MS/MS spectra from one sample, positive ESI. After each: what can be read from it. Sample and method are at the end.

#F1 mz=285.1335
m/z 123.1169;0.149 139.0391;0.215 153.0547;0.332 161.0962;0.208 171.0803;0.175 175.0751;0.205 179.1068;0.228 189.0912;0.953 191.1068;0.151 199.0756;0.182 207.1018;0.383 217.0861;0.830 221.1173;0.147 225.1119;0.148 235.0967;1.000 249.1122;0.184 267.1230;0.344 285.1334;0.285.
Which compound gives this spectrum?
C14H21O6+; most likely C14H20O6 as [M+H]+. No structure assigned. Retention time: 3.1 min.
Assigned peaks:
123.1169: C9H15+ loss of C5H6O6
139.0391: C7H7O3+ loss of C7H14O3
153.0547: C8H9O3+ loss of C6H12O3
161.0962: C11H13O+ loss of C3H8O5
171.0803: C12H11O+ loss of C2H10O5
175.0751: C11H11O2+ loss of C3H10O4
179.1068: C11H15O2+ loss of C3H6O4
189.0912: C12H13O2+ loss of C2H8O4
191.1068: C12H15O2+ loss of C2H6O4
199.0756: C13H11O2+ loss of CH10O4
207.1018: C12H15O3+ loss of C2H6O3
217.0861: C13H13O3+ loss of CH8O3
221.1173: C13H17O3+ loss of CH2O2 + H2O
225.1119: C12H17O4+ loss of C2H4O2
235.0967: C13H15O4+ loss of CH6O2
249.1122: C14H17O4+ loss of 2 H2O
267.1230: C14H19O5+ loss of H2O
285.1334: precursor

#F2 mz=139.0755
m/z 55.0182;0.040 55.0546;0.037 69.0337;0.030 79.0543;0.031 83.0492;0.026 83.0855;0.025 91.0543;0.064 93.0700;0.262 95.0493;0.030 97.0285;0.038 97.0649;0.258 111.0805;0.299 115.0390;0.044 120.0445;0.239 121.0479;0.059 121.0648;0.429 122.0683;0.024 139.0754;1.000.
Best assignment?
The ion is C8H11O2+. Retention time: 3.2 min.
Assigned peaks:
55.0182: C3H3O+ loss of C5H8O
55.0546: C4H7+ loss of C4H4O2
69.0337: C4H5O+ loss of C4H6O
79.0543: C6H7+ loss of C2H4O2
83.0492: C5H7O+ loss of C3H4O
83.0855: C6H11+ loss of C2O2
91.0543: C7H7+ loss of CH4O2
93.0700: C7H9+ loss of CH2O2
95.0493: C6H7O+ loss of C2H4O
97.0285: C5H5O2+ loss of C3H6
97.0649: C6H9O+ loss of C2H2O
111.0805: C7H11O+ loss of CO
121.0648: C8H9O+ loss of H2O
139.0754: precursor

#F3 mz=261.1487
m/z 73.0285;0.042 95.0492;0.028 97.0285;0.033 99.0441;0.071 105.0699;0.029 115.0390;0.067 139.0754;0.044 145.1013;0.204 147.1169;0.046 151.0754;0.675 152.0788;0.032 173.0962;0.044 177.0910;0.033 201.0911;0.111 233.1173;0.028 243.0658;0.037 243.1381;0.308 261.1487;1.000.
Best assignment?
The ion is C16H21O3+. Retention time: 3.1 min.
Assigned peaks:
73.0285: C3H5O2+ loss of C13H16O
95.0492: C6H7O+ loss of C10H14O2
97.0285: C5H5O2+ loss of C11H16O
99.0441: C5H7O2+ loss of C11H14O
105.0699: C8H9+ loss of C8H12O3
115.0390: C5H7O3+ loss of C11H14
139.0754: C8H11O2+ loss of C8H10O
145.1013: C11H13+ loss of C5H8O3
147.1169: C11H15+ loss of C5H6O3
151.0754: C9H11O2+ loss of C7H10O
173.0962: C12H13O+ loss of C4H8O2
177.0910: C11H13O2+ loss of C5H8O
201.0911: C13H13O2+ loss of C3H8O
233.1173: C14H17O3+ loss of C2H4
243.1381: C16H19O2+ loss of H2O
261.1487: precursor

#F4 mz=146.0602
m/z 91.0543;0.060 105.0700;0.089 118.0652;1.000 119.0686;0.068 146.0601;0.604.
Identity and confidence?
The ion is C9H8NO+. Retention time: 3.1 min.
Assigned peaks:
91.0543: C7H7+ loss of C2HNO
118.0652: C8H8N+ loss of CO
146.0601: precursor

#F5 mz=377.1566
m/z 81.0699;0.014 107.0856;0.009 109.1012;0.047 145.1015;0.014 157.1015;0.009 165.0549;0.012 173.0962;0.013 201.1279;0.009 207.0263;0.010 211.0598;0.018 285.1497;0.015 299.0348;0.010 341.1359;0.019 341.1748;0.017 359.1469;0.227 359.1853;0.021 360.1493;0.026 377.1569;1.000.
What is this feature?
C18H26NaO7+; most likely C18H26O7 as [M+Na]+. No structure assigned. Retention time: 3.3 min.
Assigned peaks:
81.0699: C6H9+
107.0856: C8H11+
109.1012: C8H13+
145.1015: C11H13+
157.1015: C12H13+
165.0549: C9H9O3+
173.0962: C12H13O+
201.1279: C14H17O+ loss of C4H9NaO6
207.0263: C8H8NaO5+ loss of C10H18O2
211.0598: C10H11O5+ loss of C8H15NaO2
285.1497: C18H21O3+ loss of H5NaO4
359.1469: C18H24NaO6+ loss of H2O
377.1569: precursor

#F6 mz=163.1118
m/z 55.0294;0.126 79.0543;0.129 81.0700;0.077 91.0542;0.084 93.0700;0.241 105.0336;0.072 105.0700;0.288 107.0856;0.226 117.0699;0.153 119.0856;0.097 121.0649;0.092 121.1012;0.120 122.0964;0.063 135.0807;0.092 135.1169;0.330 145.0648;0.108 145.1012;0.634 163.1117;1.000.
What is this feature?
The ion is C11H15O+. Retention time: 3.3 min.
Assigned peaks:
79.0543: C6H7+ loss of C5H8O
81.0700: C6H9+ loss of C5H6O
91.0542: C7H7+ loss of C4H8O
93.0700: C7H9+ loss of C4H6O
105.0336: C7H5O+ loss of C4H10
105.0700: C8H9+ loss of C3H6O
107.0856: C8H11+ loss of C3H4O
117.0699: C9H9+ loss of C2H6O
119.0856: C9H11+ loss of C2H4O
121.0649: C8H9O+ loss of C3H6
121.1012: C9H13+ loss of C2H2O
135.0807: C9H11O+ loss of C2H4
135.1169: C10H15+ loss of CO
145.1012: C11H13+ loss of H2O
163.1117: precursor

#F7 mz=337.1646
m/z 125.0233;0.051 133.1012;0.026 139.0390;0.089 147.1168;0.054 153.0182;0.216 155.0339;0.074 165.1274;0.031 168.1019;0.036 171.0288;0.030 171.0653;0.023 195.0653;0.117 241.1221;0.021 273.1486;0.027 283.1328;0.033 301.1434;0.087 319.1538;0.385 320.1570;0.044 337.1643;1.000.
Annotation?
C18H25O6+; most likely C18H24O6 as [M+H]+. No structure assigned. Retention time: 3.4 min.
Assigned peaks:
125.0233: C6H5O3+
133.1012: C10H13+
139.0390: C7H7O3+ loss of C11H18O3
147.1168: C11H15+ loss of C7H10O6
153.0182: C7H5O4+ loss of C11H20O2
155.0339: C7H7O4+ loss of C11H18O2
165.1274: C11H17O+ loss of C7H8O5
171.0288: C7H7O5+ loss of C11H18O
171.0653: C8H11O4+ loss of C10H14O2
195.0653: C10H11O4+ loss of C8H14O2
241.1221: C16H17O2+ loss of C2H8O4
273.1486: C17H21O3+ loss of CH2O2 + H2O
283.1328: C18H19O3+ loss of 3 H2O
301.1434: C18H21O4+ loss of 2 H2O
319.1538: C18H23O5+ loss of H2O
337.1643: precursor

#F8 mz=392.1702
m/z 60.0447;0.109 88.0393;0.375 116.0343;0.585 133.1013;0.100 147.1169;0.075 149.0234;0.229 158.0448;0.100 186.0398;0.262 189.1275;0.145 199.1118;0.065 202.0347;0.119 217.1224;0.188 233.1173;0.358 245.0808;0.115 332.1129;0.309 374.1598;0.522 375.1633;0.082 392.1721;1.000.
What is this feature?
C20H26NO7+; most likely C20H25NO7 as [M+H]+. No structure assigned. Retention time: 3.2 min.
Assigned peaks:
60.0447: C2H6NO+
88.0393: C3H6NO2+
116.0343: C4H6NO3+
133.1013: C10H13+
147.1169: C11H15+
149.0234: C8H5O3+
158.0448: C6H8NO4+
186.0398: C7H8NO5+
189.1275: C13H17O+
199.1118: C14H15O+ loss of C6H11NO6
202.0347: C7H8NO6+ loss of C13H18O
217.1224: C14H17O2+ loss of C6H9NO5
233.1173: C14H17O3+ loss of C6H9NO4
245.0808: C14H13O4+ loss of C6H13NO3
332.1129: C17H18NO6+ loss of C3H8O
374.1598: C20H24NO6+ loss of H2O
392.1721: precursor

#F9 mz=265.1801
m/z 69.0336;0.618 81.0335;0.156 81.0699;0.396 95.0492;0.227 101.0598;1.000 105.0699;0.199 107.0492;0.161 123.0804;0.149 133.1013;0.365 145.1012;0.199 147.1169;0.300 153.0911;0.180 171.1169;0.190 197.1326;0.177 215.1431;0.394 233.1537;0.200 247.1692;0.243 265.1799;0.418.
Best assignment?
The ion is C16H25O3+. Retention time: 3.3 min.
Assigned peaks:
69.0336: C4H5O+ loss of C12H20O2
81.0335: C5H5O+ loss of C11H20O2
81.0699: C6H9+ loss of C10H16O3
95.0492: C6H7O+ loss of C10H18O2
101.0598: C5H9O2+ loss of C11H16O
105.0699: C8H9+ loss of C8H16O3
107.0492: C7H7O+ loss of C9H18O2
123.0804: C8H11O+ loss of C8H14O2
133.1013: C10H13+ loss of C6H12O3
145.1012: C11H13+ loss of C5H12O3
147.1169: C11H15+ loss of C5H10O3
153.0911: C9H13O2+ loss of C7H12O
171.1169: C13H15+ loss of C3H10O3
197.1326: C15H17+ loss of CH8O3
215.1431: C15H19O+ loss of CH6O2
233.1537: C15H21O2+ loss of CH4O
247.1692: C16H23O2+ loss of H2O
265.1799: precursor

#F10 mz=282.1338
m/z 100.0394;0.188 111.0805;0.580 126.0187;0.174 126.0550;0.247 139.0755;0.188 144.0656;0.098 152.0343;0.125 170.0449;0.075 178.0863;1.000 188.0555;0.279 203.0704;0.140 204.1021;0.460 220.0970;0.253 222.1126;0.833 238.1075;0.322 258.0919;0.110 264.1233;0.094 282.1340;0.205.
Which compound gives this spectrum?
C14H20NO5+; most likely C14H19NO5 as [M+H]+. No structure assigned. Retention time: 3.1 min.
Assigned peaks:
100.0394: C4H6NO2+ loss of C10H14O3
111.0805: C7H11O+ loss of C7H9NO4
126.0187: C5H4NO3+ loss of C9H16O2
126.0550: C6H8NO2+ loss of C8H12O3
139.0755: C8H11O2+ loss of C6H9NO3
144.0656: C6H10NO3+ loss of C8H10O2
152.0343: C7H6NO3+ loss of C7H14O2
170.0449: C7H8NO4+ loss of C7H12O
178.0863: C10H12NO2+ loss of C4H8O3
188.0555: C7H10NO5+ loss of C7H10
203.0704: C12H11O3+ loss of C2H9NO2
204.1021: C12H14NO2+ loss of C2H6O3
220.0970: C12H14NO3+ loss of C2H6O2
222.1126: C12H16NO3+ loss of C2H4O2
238.1075: C12H16NO4+ loss of C2H4O
264.1233: C14H18NO4+ loss of H2O
282.1340: precursor

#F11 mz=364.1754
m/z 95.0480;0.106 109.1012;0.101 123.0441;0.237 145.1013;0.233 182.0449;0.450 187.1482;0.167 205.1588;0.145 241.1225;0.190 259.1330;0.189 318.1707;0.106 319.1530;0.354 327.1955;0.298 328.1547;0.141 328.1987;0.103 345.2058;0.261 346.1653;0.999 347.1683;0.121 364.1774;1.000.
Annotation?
C19H26NO6+; most likely C19H25NO6 as [M+H]+. No structure assigned. Retention time: 3.2 min.
Assigned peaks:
109.1012: C8H13+
123.0441: C7H7O2+
145.1013: C11H13+
182.0449: C8H8NO4+ loss of C11H18O2
187.1482: C14H19+ loss of C5H7NO6
205.1588: C14H21O+ loss of C5H5NO5
241.1225: C16H17O2+ loss of C3H9NO4
259.1330: C16H19O3+ loss of C3H7NO3
318.1707: C18H24NO4+ loss of CH2O2
319.1530: C18H23O5+ loss of CH3NO
328.1547: C19H22NO4+ loss of 2 H2O
346.1653: C19H24NO5+ loss of H2O
364.1774: precursor

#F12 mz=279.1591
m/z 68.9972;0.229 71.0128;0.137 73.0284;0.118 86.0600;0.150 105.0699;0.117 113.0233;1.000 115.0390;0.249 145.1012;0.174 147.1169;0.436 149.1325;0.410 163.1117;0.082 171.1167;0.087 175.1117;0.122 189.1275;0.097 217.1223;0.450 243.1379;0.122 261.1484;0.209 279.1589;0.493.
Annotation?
The ion is C16H23O4+. Retention time: 3.3 min.
Assigned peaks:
68.9972: C3HO2+
71.0128: C3H3O2+
73.0284: C3H5O2+
105.0699: C8H9+ loss of C8H14O4
113.0233: C5H5O3+ loss of C11H18O
115.0390: C5H7O3+ loss of C11H16O
145.1012: C11H13+ loss of C5H10O4
147.1169: C11H15+ loss of C5H8O4
149.1325: C11H17+ loss of C5H6O4
163.1117: C11H15O+ loss of C5H8O3
171.1167: C13H15+ loss of C3H8O4
175.1117: C12H15O+ loss of C4H8O3
189.1275: C13H17O+ loss of C3H6O3
217.1223: C14H17O2+ loss of C2H6O2
243.1379: C16H19O2+ loss of 2 H2O
261.1484: C16H21O3+ loss of H2O
279.1589: precursor

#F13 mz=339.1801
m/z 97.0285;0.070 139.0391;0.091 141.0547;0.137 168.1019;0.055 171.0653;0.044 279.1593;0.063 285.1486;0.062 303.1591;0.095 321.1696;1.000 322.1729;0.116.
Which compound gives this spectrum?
C18H27O6+; most likely C18H26O6 as [M+H]+. No structure assigned. Retention time: 3.4 min.
Assigned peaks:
97.0285: C5H5O2+
139.0391: C7H7O3+
141.0547: C7H9O3+ loss of C11H18O3
171.0653: C8H11O4+ loss of C10H16O2
279.1593: C16H23O4+ loss of C2H4O2
285.1486: C18H21O3+ loss of 3 H2O
303.1591: C18H23O4+ loss of 2 H2O
321.1696: C18H25O5+ loss of H2O

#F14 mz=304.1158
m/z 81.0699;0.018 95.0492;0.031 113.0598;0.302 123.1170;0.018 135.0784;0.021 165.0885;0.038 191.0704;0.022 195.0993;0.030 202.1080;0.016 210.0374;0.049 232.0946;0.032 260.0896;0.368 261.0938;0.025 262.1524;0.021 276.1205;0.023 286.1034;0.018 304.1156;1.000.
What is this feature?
C14H19NNaO5+; most likely C14H19NO5 as [M+Na]+. No structure assigned. Retention time: 3.2 min.
Assigned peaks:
81.0699: C6H9+
95.0492: C6H7O+
113.0598: C6H9O2+ loss of C8H10NNaO3
123.1170: C9H15+ loss of C5H4NNaO5
135.0784: C7H12NaO+ loss of C7H7NO4
165.0885: C8H14NaO2+ loss of C6H5NO3
191.0704: C11H11O3+ loss of C3H8NNaO2
195.0993: C9H16NaO3+ loss of C5H3NO2
202.1080: C9H16NO4+ loss of C5H3NaO
210.0374: C7H9NNaO5+ loss of C7H10
232.0946: C11H15NNaO3+ loss of C3H4O2
260.0896: C12H15NNaO4+ loss of C2H4O
276.1205: C13H19NNaO4+ loss of CO
304.1156: precursor

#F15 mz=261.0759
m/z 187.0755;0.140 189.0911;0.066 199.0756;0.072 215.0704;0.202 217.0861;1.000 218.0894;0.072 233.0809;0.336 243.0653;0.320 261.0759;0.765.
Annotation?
The ion is C14H13O5+. Retention time: 3.5 min.
Assigned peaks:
187.0755: C12H11O2+ loss of C2H2O3
189.0911: C12H13O2+ loss of C2O3
199.0756: C13H11O2+ loss of CH2O3
215.0704: C13H11O3+ loss of CH2O2
217.0861: C13H13O3+ loss of CO2
233.0809: C13H13O4+ loss of CO
243.0653: C14H11O4+ loss of H2O
261.0759: precursor

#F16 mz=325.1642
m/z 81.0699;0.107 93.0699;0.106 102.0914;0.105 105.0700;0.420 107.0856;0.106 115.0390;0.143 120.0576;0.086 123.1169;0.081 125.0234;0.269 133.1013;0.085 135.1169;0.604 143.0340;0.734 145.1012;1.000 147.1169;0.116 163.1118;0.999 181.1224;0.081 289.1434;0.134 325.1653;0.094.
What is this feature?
C17H25O6+; most likely C17H24O6 as [M+H]+. No structure assigned. Retention time: 3.3 min.
Assigned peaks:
81.0699: C6H9+
93.0699: C7H9+
105.0700: C8H9+
107.0856: C8H11+
115.0390: C5H7O3+
123.1169: C9H15+
125.0234: C6H5O3+
133.1013: C10H13+ loss of C7H12O6
135.1169: C10H15+ loss of C7H10O6
143.0340: C6H7O4+ loss of C11H18O2
145.1012: C11H13+ loss of C6H12O6
147.1169: C11H15+ loss of C6H10O6
163.1118: C11H15O+ loss of C6H10O5
181.1224: C11H17O2+ loss of C6H8O4
289.1434: C17H21O4+ loss of 2 H2O
325.1653: precursor

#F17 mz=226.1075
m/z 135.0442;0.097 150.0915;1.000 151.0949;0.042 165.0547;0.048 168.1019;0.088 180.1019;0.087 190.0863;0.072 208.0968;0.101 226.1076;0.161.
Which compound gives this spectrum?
C11H16NO4+; most likely C11H15NO4 as [M+H]+. No structure assigned. Retention time: 3.1 min.
Assigned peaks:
135.0442: C8H7O2+ loss of C3H9NO2
150.0915: C9H12NO+ loss of C2H4O3
165.0547: C9H9O3+ loss of C2H7NO
168.1019: C9H14NO2+ loss of C2H2O2
180.1019: C10H14NO2+ loss of CH2O2
190.0863: C11H12NO2+ loss of 2 H2O
208.0968: C11H14NO3+ loss of H2O
226.1076: precursor

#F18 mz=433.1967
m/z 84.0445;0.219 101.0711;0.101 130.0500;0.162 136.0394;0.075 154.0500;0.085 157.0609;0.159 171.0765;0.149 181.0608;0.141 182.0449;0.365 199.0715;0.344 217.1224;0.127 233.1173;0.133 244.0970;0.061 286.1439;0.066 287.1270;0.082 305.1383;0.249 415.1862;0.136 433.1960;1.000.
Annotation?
C22H29N2O7+; most likely C22H28N2O7 as [M+H]+. No structure assigned. Retention time: 3.2 min.
Assigned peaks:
84.0445: C4H6NO+
101.0711: C4H9N2O+
130.0500: C5H8NO3+
136.0394: C7H6NO2+
154.0500: C7H8NO3+
157.0609: C6H9N2O3+
171.0765: C7H11N2O3+
181.0608: C8H9N2O3+
182.0449: C8H8NO4+
199.0715: C8H11N2O4+
217.1224: C14H17O2+
233.1173: C14H17O3+
244.0970: C14H14NO3+ loss of C8H15NO4
286.1439: C17H20NO3+ loss of C5H9NO4
287.1270: C17H19O4+ loss of C5H10N2O3
305.1383: C17H21O5+ loss of C5H8N2O2
415.1862: C22H27N2O6+ loss of H2O
433.1960: precursor

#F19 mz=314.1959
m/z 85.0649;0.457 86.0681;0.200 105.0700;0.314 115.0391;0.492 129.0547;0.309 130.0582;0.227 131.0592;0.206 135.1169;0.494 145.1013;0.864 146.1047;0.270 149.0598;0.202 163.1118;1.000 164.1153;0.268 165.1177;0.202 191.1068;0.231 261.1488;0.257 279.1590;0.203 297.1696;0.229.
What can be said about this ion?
C16H28NO5+; most likely C16H24O5 as [M+NH4]+. No structure assigned. Retention time: 3.3 min.
Assigned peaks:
85.0649: C5H9O+
105.0700: C8H9+
115.0391: C5H7O3+ loss of C11H21NO2
129.0547: C6H9O3+ loss of C10H19NO2
135.1169: C10H15+ loss of C6H13NO5
145.1013: C11H13+ loss of C5H15NO5
149.0598: C9H9O2+ loss of C7H19NO3
163.1118: C11H15O+ loss of C5H13NO4
261.1488: C16H21O3+ loss of 2 H2O + NH3
279.1590: C16H23O4+ loss of H2O + NH3
297.1696: C16H25O5+ loss of NH3

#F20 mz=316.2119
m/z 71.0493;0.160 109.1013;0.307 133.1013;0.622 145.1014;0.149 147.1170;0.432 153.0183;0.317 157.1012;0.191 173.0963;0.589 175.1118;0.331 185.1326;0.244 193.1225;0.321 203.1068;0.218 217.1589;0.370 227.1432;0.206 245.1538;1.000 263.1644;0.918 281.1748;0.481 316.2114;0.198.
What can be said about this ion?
C16H30NO5+; most likely C16H26O5 as [M+NH4]+. No structure assigned. Retention time: 3.2 min.
Assigned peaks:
71.0493: C4H7O+
109.1013: C8H13+
133.1013: C10H13+ loss of C6H17NO5
145.1014: C11H13+ loss of C5H17NO5
147.1170: C11H15+ loss of C5H15NO5
153.0183: C7H5O4+ loss of C9H25NO
157.1012: C12H13+ loss of C4H17NO5
173.0963: C12H13O+ loss of C4H17NO4
185.1326: C14H17+ loss of C2H13NO5
203.1068: C13H15O2+ loss of C3H15NO3
217.1589: C15H21O+ loss of CH9NO4
227.1432: C16H19O+ loss of H11NO4
245.1538: C16H21O2+ loss of H9NO3
263.1644: C16H23O3+ loss of 2 H2O + NH3
281.1748: C16H25O4+ loss of H2O + NH3
316.2114: precursor

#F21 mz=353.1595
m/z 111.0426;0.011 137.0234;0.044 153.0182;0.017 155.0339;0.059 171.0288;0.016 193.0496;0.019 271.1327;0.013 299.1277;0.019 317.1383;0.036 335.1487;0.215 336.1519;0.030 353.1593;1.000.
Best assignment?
C18H25O7+; most likely C18H24O7 as [M+H]+. No structure assigned. Retention time: 3.4 min.
Assigned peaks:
137.0234: C7H5O3+
153.0182: C7H5O4+
155.0339: C7H7O4+ loss of C11H18O3
171.0288: C7H7O5+ loss of C11H18O2
193.0496: C10H9O4+ loss of C8H16O3
271.1327: C17H19O3+ loss of CH6O4
299.1277: C18H19O4+ loss of 3 H2O
317.1383: C18H21O5+ loss of 2 H2O
335.1487: C18H23O6+ loss of H2O
353.1593: precursor

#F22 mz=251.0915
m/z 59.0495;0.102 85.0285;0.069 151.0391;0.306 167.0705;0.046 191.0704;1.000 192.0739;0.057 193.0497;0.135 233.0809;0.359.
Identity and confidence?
C13H15O5+; most likely C13H14O5 as [M+H]+. No structure assigned. Retention time: 3.2 min.
Assigned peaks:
59.0495: C3H7O+ loss of C10H8O4
85.0285: C4H5O2+ loss of C9H10O3
151.0391: C8H7O3+ loss of C5H8O2
167.0705: C9H11O3+ loss of C4H4O2
191.0704: C11H11O3+ loss of C2H4O2
193.0497: C10H9O4+ loss of C3H6O
233.0809: C13H13O4+ loss of H2O
Ranked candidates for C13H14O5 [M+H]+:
Violacin A, CC(=O)CC1(O)CC(=O)c2c(C)cc(O)cc2O1, p=35%
CC(=O)C1c2cc(O)cc(O)c2C(=O)CC1(C)O, p=4%
none of these, p=61%

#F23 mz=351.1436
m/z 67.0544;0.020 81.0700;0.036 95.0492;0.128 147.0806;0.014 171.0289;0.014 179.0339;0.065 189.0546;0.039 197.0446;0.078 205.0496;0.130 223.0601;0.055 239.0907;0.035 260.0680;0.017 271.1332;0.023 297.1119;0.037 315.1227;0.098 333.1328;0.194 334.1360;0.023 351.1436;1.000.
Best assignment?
C18H23O7+; most likely C18H22O7 as [M+H]+. No structure assigned. Retention time: 3.2 min.
Assigned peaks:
67.0544: C5H7+
81.0700: C6H9+
95.0492: C6H7O+
147.0806: C10H11O+
171.0289: C7H7O5+ loss of C11H16O2
179.0339: C9H7O4+ loss of C9H16O3
189.0546: C11H9O3+ loss of C7H14O4
197.0446: C9H9O5+ loss of C9H14O2
205.0496: C11H9O4+ loss of C7H14O3
223.0601: C11H11O5+ loss of C7H12O2
239.0907: C12H15O5+ loss of C6H8O2
271.1332: C17H19O3+ loss of CH4O4
297.1119: C18H17O4+ loss of 3 H2O
315.1227: C18H19O5+ loss of 2 H2O
333.1328: C18H21O6+ loss of H2O
351.1436: precursor

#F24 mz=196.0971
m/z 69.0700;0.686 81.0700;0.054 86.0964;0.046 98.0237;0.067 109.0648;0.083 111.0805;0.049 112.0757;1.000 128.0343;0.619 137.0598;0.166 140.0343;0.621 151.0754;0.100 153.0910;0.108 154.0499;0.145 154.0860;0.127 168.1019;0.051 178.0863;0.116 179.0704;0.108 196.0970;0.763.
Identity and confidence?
The ion is C10H14NO3+. Retention time: 3.1 min.
Assigned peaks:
69.0700: C5H9+ loss of C5H5NO3
81.0700: C6H9+ loss of C4H5NO3
98.0237: C4H4NO2+ loss of C6H10O
109.0648: C7H9O+ loss of C3H5NO2
111.0805: C7H11O+ loss of C3H3NO2
112.0757: C6H10NO+ loss of C4H4O2
128.0343: C5H6NO3+ loss of C5H8
137.0598: C8H9O2+ loss of C2H5NO
140.0343: C6H6NO3+ loss of C4H8
151.0754: C9H11O2+ loss of CH3NO
153.0910: C9H13O2+ loss of HNCO
154.0499: C7H8NO3+ loss of C3H6
154.0860: C8H12NO2+ loss of C2H2O
168.1019: C9H14NO2+ loss of CO
178.0863: C10H12NO2+ loss of H2O
179.0704: C10H11O3+ loss of NH3
196.0970: precursor

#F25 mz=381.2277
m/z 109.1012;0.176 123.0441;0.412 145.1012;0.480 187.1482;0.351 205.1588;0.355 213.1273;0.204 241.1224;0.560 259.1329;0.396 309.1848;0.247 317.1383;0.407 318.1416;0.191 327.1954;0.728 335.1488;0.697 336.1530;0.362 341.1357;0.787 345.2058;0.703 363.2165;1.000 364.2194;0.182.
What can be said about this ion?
C21H33O6+; most likely C21H32O6 as [M+H]+. No structure assigned. Retention time: 3.2 min.
Assigned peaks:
109.1012: C8H13+
123.0441: C7H7O2+
145.1012: C11H13+
187.1482: C14H19+ loss of C7H14O6
205.1588: C14H21O+ loss of C7H12O5
309.1848: C21H25O2+ loss of H8O4
327.1954: C21H27O3+ loss of 3 H2O
345.2058: C21H29O4+ loss of 2 H2O
363.2165: C21H31O5+ loss of H2O

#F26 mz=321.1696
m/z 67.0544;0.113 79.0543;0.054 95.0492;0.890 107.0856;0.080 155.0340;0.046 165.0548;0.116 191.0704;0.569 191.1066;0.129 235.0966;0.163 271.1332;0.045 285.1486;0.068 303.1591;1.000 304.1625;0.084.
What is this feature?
C18H25O5+; most likely C18H24O5 as [M+H]+. No structure assigned. Retention time: 3.4 min.
Assigned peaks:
67.0544: C5H7+
79.0543: C6H7+
95.0492: C6H7O+
107.0856: C8H11+
155.0340: C7H7O4+ loss of C11H18O
165.0548: C9H9O3+ loss of C9H16O2
191.0704: C11H11O3+ loss of C7H14O2
191.1066: C12H15O2+ loss of C6H10O3
235.0966: C13H15O4+ loss of C5H10O
271.1332: C17H19O3+ loss of CH6O2
285.1486: C18H21O3+ loss of 2 H2O
303.1591: C18H23O4+ loss of H2O

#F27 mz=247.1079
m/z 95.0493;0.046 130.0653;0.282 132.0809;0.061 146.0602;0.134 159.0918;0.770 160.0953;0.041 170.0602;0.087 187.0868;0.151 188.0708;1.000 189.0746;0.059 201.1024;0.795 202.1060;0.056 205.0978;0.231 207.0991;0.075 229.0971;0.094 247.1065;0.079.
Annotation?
C13H14N2O3, seen as [M+H]+. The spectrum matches N-Acetyltryptophan, c12ccccc1[nH]cc2CC(NC(C)=O)C(=O)O (MSI level 2). No standard was run, so an isomer is possible. Retention time: 3.1 min.
Assigned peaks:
130.0653: C9H8N+ indolylmethyl (quinolinium)
132.0809: C9H10N+ (piece *Cc1c[nH]c2ccccc12)
146.0602: C9H8NO+ loss of C4H7NO2
159.0918: C10H11N2+ tryptophan immonium
170.0602: C11H8NO+ loss of C2H7NO2
187.0868: C11H11N2O+ loss of C2H4O2
188.0708: C11H10NO2+ (piece *C(Cc1c[nH]c2ccccc12)C(=O)O)
201.1024: C12H13N2O+ loss of CH2O2
205.0978: C11H13N2O2+ loss of C2H2O
229.0971: C13H13N2O2+ loss of H2O
247.1065: precursor

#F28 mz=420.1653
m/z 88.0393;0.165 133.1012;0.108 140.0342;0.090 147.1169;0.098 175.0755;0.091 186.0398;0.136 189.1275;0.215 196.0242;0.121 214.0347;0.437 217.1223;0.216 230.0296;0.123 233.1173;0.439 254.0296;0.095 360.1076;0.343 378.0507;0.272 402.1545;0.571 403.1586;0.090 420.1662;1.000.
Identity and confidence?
C21H26NO8+; most likely C21H25NO8 as [M+H]+. No structure assigned. Retention time: 3.4 min.
Assigned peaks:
88.0393: C3H6NO2+
133.1012: C10H13+
140.0342: C6H6NO3+
147.1169: C11H15+
175.0755: C11H11O2+
186.0398: C7H8NO5+
189.1275: C13H17O+
196.0242: C8H6NO5+
214.0347: C8H8NO6+
217.1223: C14H17O2+
230.0296: C8H8NO7+ loss of C13H18O
233.1173: C14H17O3+ loss of C7H9NO5
254.0296: C10H8NO7+ loss of C11H18O
360.1076: C18H18NO7+ loss of C3H8O
402.1545: C21H24NO7+ loss of H2O
420.1662: precursor

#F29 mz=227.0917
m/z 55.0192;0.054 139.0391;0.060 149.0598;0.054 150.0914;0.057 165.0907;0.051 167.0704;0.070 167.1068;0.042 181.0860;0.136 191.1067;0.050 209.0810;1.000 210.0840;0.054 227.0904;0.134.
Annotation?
C11H15O5+; most likely C11H14O5 as [M+H]+. No structure assigned. Likely class: Pyrans. Retention time: 3.2 min.
Assigned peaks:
139.0391: C7H7O3+ loss of C4H8O2
149.0598: C9H9O2+ loss of C2H6O3
165.0907: C10H13O2+ loss of CH2O3
167.0704: C9H11O3+ loss of C2H4O2
181.0860: C10H13O3+ loss of CH2O2
209.0810: C11H13O4+ loss of H2O
227.0904: precursor

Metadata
Organism: Alternaria
Acquired on: Q Exactive
Material: fungal culture extract
Method: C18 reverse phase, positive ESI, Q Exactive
Time: 3 weeks
Extract: ethyl acetate
Data set: Chemical and Genetic Fungal Diversity
